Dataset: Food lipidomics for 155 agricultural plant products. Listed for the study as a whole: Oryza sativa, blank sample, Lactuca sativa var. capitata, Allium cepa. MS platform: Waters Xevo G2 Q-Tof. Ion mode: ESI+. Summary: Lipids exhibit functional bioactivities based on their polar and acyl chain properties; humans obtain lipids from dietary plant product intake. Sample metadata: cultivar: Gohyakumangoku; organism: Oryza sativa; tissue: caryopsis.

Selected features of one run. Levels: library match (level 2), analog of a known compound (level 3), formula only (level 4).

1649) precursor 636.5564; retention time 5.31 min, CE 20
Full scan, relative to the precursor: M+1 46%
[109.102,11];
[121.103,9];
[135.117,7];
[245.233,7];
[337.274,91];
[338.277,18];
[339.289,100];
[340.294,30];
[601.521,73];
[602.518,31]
The ion is C39H74NO5+. Class: Glycerolipids.
Annotated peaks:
  109.102: C8H13+
  135.117: C10H15+
  337.274: C21H37O3+
  339.289: C21H39O3+
  601.521: C39H69O4+ (loss of H2O + NH3)
  602.518: C38H68NO4+ (loss of CH6O)

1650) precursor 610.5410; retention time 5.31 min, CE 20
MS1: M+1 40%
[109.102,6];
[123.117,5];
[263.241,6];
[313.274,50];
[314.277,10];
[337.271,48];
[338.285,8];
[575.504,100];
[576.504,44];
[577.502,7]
diacylglycerol; DG 16:0_18:2; C37H68O5; [M+NH4]+. Double-bond positions are not determined.
Annotated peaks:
  109.102: C8H13+
  123.117: C9H15+
  313.274: C19H37O3+
  337.271: C21H37O3+
  575.504: C37H67O4+ (loss of H2O + NH3)

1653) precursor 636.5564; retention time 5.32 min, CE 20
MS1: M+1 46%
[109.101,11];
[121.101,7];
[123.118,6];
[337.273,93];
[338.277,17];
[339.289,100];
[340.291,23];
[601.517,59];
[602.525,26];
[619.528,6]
Lipid: DG 18:1_18:2 (C39H70O5, [M+NH4]+).
Annotated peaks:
  109.101: C8H13+
  121.101: C9H13+
  337.273: C21H37O3+
  339.289: C21H39O3+
  601.517: C39H69O4+ (loss of H2O + NH3)
  619.528: C39H71O5+ (loss of NH3)

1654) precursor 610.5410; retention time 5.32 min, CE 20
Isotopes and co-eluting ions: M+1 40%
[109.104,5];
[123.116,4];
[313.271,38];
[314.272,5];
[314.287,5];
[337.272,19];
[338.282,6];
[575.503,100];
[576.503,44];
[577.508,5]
The ion is C37H72NO5+. Class: Glycerolipids.
Annotated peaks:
  123.116: C9H15+
  337.272: C21H37O3+
  575.503: C37H67O4+ (loss of H2O + NH3)
  576.503: C36H66NO4+ (loss of CH6O)

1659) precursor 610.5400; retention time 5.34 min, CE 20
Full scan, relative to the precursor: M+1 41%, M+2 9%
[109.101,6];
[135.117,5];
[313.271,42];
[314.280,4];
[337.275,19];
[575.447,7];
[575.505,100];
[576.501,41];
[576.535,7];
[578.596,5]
The ion is C37H72NO5+. Class: Glycerolipids.
Annotated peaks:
  109.101: C8H13+
  135.117: C10H15+
  337.275: C21H37O3+
  575.505: C37H67O4+ (loss of H2O + NH3)
  576.501: C36H66NO4+ (loss of CH6O)

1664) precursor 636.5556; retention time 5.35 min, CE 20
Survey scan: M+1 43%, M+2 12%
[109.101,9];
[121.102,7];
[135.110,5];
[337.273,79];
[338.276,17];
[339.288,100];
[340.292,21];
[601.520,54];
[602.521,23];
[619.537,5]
Head-group and chain ions give diacylglycerol: DG 18:1_18:2, C39H70O5, [M+NH4]+. Chain lengths come from the fragments; sn-positions and double-bond positions are open.
Annotated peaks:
  109.101: C8H13+
  121.102: C9H13+
  337.273: C21H37O3+
  339.288: C21H39O3+
  601.520: C39H69O4+ (loss of H2O + NH3)

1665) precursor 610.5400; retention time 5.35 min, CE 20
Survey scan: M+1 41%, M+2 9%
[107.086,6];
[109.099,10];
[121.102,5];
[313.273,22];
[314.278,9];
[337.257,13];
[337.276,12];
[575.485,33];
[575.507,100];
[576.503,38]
The ion is C37H72NO5+. Class: Glycerolipids.
Annotated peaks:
  107.086: C8H11+
  121.102: C9H13+
  313.273: C19H37O3+
  337.276: C21H37O3+
  575.507: C37H67O4+ (loss of H2O + NH3)
  576.503: C36H66NO4+ (loss of CH6O)

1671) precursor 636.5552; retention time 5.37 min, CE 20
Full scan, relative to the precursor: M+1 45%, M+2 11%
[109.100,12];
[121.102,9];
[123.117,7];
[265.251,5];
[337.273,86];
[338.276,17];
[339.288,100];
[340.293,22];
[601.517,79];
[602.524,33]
[M+NH4]+ of DG 18:1_18:2, C39H70O5 (rule-based lipid annotation).
Annotated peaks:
  109.100: C8H13+
  121.102: C9H13+
  123.117: C9H15+
  265.251: C18H33O+
  337.273: C21H37O3+
  339.288: C21H39O3+
  601.517: C39H69O4+ (loss of H2O + NH3)

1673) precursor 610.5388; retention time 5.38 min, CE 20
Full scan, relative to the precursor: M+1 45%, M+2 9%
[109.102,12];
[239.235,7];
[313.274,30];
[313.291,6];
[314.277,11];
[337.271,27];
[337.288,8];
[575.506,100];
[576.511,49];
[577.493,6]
[M+NH4]+ of DG 16:0_18:2, C37H68O5 (rule-based lipid annotation).
Annotated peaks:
  109.102: C8H13+
  313.274: C19H37O3+
  313.291: C23H37+
  337.271: C21H37O3+
  575.506: C37H67O4+ (loss of H2O + NH3)

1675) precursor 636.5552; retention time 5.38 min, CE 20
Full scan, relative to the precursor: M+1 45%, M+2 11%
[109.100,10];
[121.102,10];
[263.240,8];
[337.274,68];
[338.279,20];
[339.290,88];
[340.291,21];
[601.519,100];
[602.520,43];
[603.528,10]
Head-group and chain ions give diacylglycerol: DG 18:1_18:2, C39H70O5, [M+NH4]+.
Annotated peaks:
  109.100: C8H13+
  121.102: C9H13+
  337.274: C21H37O3+
  339.290: C21H39O3+
  601.519: C39H69O4+ (loss of H2O + NH3)

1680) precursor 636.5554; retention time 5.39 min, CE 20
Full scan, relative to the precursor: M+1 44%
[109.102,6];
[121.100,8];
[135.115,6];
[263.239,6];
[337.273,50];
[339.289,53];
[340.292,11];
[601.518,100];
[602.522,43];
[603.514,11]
Lipid: DG 18:1_18:2 (C39H70O5, [M+NH4]+). Double-bond positions are not determined.
Annotated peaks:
  109.102: C8H13+
  121.100: C9H13+
  263.239: C18H31O+
  337.273: C21H37O3+
  339.289: C21H39O3+
  601.518: C39H69O4+ (loss of H2O + NH3)

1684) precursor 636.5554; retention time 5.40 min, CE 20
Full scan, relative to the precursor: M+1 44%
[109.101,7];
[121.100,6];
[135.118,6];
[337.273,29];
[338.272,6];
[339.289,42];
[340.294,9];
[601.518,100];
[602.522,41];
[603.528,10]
Lipid: DG 18:1_18:2 (C39H70O5, [M+NH4]+).
Annotated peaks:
  109.101: C8H13+
  121.100: C9H13+
  135.118: C10H15+
  337.273: C21H37O3+
  338.272: C20H36NO3+
  339.289: C21H39O3+
  601.518: C39H69O4+ (loss of H2O + NH3)

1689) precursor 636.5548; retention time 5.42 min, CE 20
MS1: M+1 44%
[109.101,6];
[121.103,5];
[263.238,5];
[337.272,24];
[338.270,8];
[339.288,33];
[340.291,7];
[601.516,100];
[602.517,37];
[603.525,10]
The ion is C39H74NO5+. Class: Glycerolipids.
Annotated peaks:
  109.101: C8H13+
  263.238: C18H31O+
  337.272: C21H37O3+
  338.270: C20H36NO3+
  339.288: C21H39O3+
  601.516: C39H69O4+ (loss of H2O + NH3)
  602.517: C38H68NO4+ (loss of CH6O)

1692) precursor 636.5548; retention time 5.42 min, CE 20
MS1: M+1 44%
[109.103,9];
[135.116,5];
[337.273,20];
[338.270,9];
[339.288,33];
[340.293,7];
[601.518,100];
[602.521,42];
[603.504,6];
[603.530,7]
Fragments are those of a diacylglycerol. Mass fits DG 18:1_18:2, C39H70O5, as [M+NH4]+.
Annotated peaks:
  135.116: C10H15+
  337.273: C21H37O3+
  338.270: C20H36NO3+
  339.288: C21H39O3+
  601.518: C39H69O4+ (loss of H2O + NH3)

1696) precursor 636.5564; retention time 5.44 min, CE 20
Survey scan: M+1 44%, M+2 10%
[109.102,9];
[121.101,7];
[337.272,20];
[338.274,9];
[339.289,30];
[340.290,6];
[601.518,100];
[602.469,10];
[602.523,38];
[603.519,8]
Lipid: DG 18:1_18:2 (C39H70O5, [M+NH4]+).
Annotated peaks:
  109.102: C8H13+
  121.101: C9H13+
  337.272: C21H37O3+
  339.289: C21H39O3+
  601.518: C39H69O4+ (loss of H2O + NH3)

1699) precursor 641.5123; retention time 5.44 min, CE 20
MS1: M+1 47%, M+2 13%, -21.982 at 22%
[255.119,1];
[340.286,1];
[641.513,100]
Best ion formula, uncertain: C39H70NaO5+.
Annotated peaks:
  255.119: C11H20NaO5+
  641.513: precursor

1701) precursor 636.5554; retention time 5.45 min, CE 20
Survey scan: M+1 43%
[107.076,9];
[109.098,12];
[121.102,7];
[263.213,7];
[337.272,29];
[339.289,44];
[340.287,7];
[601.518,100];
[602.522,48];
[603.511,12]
Level 3: DG 18:1_18:2 | C39H70O5 | [M+NH4]+. Chain lengths come from the fragments; sn-positions and double-bond positions are open.
Annotated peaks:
  121.102: C9H13+
  337.272: C21H37O3+
  339.289: C21H39O3+
  340.287: C20H38NO3+
  601.518: C39H69O4+ (loss of H2O + NH3)

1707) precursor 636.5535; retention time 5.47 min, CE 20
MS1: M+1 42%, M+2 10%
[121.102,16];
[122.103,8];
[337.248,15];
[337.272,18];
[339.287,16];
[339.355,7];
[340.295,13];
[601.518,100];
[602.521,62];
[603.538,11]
Ion C39H74NO5+, likely [M+NH4]+ of C39H70O5; structure open. Class: Glycerolipids.
Annotated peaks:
  121.102: C9H13+
  337.272: C21H37O3+
  339.287: C21H39O3+
  601.518: C39H69O4+ (loss of H2O + NH3)

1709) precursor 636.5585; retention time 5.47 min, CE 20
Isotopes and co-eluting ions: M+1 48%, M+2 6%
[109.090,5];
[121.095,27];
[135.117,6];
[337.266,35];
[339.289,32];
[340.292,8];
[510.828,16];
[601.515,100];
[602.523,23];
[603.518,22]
The ion is C39H74NO5+. Class: Glycerolipids.
Annotated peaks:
  135.117: C10H15+
  339.289: C21H39O3+
  601.515: C39H69O4+ (loss of H2O + NH3)

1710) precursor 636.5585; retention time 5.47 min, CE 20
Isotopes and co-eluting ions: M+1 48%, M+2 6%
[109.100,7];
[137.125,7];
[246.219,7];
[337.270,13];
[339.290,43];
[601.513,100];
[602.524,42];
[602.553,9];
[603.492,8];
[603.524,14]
Fragments are those of a diacylglycerol. Mass fits DG 18:1_18:2, C39H70O5, as [M+NH4]+.
Annotated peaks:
  109.100: C8H13+
  339.290: C21H39O3+

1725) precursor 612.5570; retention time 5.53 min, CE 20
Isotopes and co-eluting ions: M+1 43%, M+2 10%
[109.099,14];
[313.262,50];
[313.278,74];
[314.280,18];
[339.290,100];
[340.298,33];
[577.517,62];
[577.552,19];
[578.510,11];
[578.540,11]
The ion is C37H74NO5+.
Annotated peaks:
  339.290: C21H39O3+
  577.517: C37H69O4+ (loss of H2O + NH3)
  578.510: C36H68NO4+ (loss of CH6O)

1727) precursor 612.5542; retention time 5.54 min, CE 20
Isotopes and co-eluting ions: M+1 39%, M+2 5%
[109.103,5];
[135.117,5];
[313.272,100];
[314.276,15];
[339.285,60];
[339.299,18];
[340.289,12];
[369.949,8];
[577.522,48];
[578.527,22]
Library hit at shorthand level: DG 16:0_18:1 | C37H70O5 | [M+NH4]+. Double-bond positions are not determined.
Annotated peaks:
  135.117: C10H15+
  313.272: C19H37O3+
  577.522: C37H69O4+ (loss of H2O + NH3)

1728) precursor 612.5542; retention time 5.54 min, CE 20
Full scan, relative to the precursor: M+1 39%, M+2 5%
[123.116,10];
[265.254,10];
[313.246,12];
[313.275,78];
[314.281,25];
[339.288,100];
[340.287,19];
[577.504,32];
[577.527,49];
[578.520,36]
Best ion formula, uncertain: C37H74NO5+.
Annotated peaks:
  123.116: C9H15+
  265.254: C18H33O+
  313.275: C19H37O3+
  339.288: C21H39O3+
  340.287: C20H38NO3+

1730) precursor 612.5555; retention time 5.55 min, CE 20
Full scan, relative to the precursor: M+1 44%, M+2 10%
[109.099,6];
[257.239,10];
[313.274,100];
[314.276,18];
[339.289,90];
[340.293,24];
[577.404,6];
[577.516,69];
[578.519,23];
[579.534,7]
The ion is C37H74NO5+. Class: Glycerolipids.
Annotated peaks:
  313.274: C19H37O3+
  339.289: C21H39O3+
  577.516: C37H69O4+ (loss of H2O + NH3)

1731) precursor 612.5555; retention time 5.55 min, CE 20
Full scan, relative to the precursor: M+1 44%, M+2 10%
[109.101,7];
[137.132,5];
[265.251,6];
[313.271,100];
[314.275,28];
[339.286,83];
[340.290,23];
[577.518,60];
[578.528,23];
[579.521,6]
[M+NH4]+ of DG 16:0_18:1, C37H70O5 (rule-based lipid annotation).
Annotated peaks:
  109.101: C8H13+
  137.132: C10H17+
  265.251: C18H33O+
  313.271: C19H37O3+
  577.518: C37H69O4+ (loss of H2O + NH3)

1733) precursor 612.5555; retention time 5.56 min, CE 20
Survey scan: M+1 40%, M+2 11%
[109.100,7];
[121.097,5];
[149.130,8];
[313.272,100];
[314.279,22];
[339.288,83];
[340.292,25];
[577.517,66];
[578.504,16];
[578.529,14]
Lipid: DG 16:0_18:1 (C37H70O5, [M+NH4]+). Chain lengths come from the fragments; sn-positions and double-bond positions are open.
Annotated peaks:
  313.272: C19H37O3+
  339.288: C21H39O3+
  577.517: C37H69O4+ (loss of H2O + NH3)

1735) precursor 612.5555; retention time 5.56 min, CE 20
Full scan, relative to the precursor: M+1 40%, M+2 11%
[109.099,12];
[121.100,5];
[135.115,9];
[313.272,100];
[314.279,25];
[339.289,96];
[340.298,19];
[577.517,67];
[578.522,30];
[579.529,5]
Level 3: DG 16:0_18:1 | C37H70O5 | [M+NH4]+.
Annotated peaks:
  121.100: C9H13+
  313.272: C19H37O3+
  339.289: C21H39O3+
  577.517: C37H69O4+ (loss of H2O + NH3)

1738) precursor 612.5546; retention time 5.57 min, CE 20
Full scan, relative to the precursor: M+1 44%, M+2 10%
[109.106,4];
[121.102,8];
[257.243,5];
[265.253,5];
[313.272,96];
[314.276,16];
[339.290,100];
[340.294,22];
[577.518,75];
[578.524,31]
Level 3: DG 16:0_18:1 | C37H70O5 | [M+NH4]+.
Annotated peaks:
  121.102: C9H13+
  265.253: C18H33O+
  313.272: C19H37O3+
  339.290: C21H39O3+
  577.518: C37H69O4+ (loss of H2O + NH3)

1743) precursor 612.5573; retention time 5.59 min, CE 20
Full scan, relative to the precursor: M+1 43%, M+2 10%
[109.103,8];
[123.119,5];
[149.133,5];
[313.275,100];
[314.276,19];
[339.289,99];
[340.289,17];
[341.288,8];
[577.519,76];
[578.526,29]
Head-group and chain ions give diacylglycerol: DG 16:0_18:1, C37H70O5, [M+NH4]+.
Annotated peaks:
  149.133: C11H17+
  313.275: C19H37O3+
  339.289: C21H39O3+
  577.519: C37H69O4+ (loss of H2O + NH3)

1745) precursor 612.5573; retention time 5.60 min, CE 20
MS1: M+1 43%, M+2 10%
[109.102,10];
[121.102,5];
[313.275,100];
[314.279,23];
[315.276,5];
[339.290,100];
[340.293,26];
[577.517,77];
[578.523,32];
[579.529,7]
diacylglycerol; DG 16:0_18:1; C37H70O5; [M+NH4]+. Double-bond positions are not determined.
Annotated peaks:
  109.102: C8H13+
  121.102: C9H13+
  313.275: C19H37O3+
  339.290: C21H39O3+
  577.517: C37H69O4+ (loss of H2O + NH3)

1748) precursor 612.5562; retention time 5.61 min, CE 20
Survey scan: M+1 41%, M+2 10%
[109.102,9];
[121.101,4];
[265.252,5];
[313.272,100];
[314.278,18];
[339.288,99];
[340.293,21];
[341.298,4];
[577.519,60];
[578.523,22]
diacylglycerol; DG 16:0_18:1; C37H70O5; [M+NH4]+.
Annotated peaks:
  109.102: C8H13+
  121.101: C9H13+
  265.252: C18H33O+
  313.272: C19H37O3+
  339.288: C21H39O3+
  577.519: C37H69O4+ (loss of H2O + NH3)

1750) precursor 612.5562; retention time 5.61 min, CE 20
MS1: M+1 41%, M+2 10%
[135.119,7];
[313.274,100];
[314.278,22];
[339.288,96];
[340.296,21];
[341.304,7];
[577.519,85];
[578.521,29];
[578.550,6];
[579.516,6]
DG 16:0_18:1, C37H70O5, [M+NH4]+; diacylglycerol by its class-specific fragments.
Annotated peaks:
  313.274: C19H37O3+
  339.288: C21H39O3+
  341.304: C21H41O3+
  577.519: C37H69O4+ (loss of H2O + NH3)

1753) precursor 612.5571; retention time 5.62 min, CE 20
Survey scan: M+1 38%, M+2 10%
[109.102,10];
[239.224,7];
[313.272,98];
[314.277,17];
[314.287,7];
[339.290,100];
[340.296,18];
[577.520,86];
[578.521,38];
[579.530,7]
Fragments are those of a diacylglycerol. Mass fits DG 16:0_18:1, C37H70O5, as [M+NH4]+. Chain lengths come from the fragments; sn-positions and double-bond positions are open.
Annotated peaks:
  109.102: C8H13+
  313.272: C19H37O3+
  314.287: C22H36N+
  339.290: C21H39O3+
  577.520: C37H69O4+ (loss of H2O + NH3)

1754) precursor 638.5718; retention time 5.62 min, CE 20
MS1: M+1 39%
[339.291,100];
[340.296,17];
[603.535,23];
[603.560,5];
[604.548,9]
Fragments are those of a diacylglycerol. Mass fits DG 18:1_18:1, C39H72O5, as [M+NH4]+.
Annotated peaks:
  339.291: C21H39O3+
  603.535: C39H71O4+ (loss of H2O + NH3)

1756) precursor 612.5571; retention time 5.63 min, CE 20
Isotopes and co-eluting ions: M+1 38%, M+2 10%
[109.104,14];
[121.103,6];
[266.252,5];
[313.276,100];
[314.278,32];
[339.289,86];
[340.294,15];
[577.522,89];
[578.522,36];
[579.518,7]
The ion is C37H74NO5+. Class: Glycerolipids.
Annotated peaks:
  339.289: C21H39O3+
  577.522: C37H69O4+ (loss of H2O + NH3)

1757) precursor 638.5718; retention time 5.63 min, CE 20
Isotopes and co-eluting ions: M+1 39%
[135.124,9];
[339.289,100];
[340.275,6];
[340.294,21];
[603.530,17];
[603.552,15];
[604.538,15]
Lipid: DG 18:1_18:1 (C39H72O5, [M+NH4]+).
Annotated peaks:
  339.289: C21H39O3+
  603.530: C39H71O4+ (loss of H2O + NH3)

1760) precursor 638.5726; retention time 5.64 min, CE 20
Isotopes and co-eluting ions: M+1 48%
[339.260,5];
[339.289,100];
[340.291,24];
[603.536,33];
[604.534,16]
Lipid: DG 18:1_18:1 (C39H72O5, [M+NH4]+).
Annotated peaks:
  339.289: C21H39O3+
  603.536: C39H71O4+ (loss of H2O + NH3)
  604.534: C38H70NO4+ (loss of CH6O)

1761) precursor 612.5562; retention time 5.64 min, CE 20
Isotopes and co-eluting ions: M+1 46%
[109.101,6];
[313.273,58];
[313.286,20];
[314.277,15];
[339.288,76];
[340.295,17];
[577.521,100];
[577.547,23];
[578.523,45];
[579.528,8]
The ion is C37H74NO5+. Class: Glycerolipids.
Annotated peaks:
  109.101: C8H13+
  313.273: C19H37O3+
  339.288: C21H39O3+
  577.521: C37H69O4+ (loss of H2O + NH3)
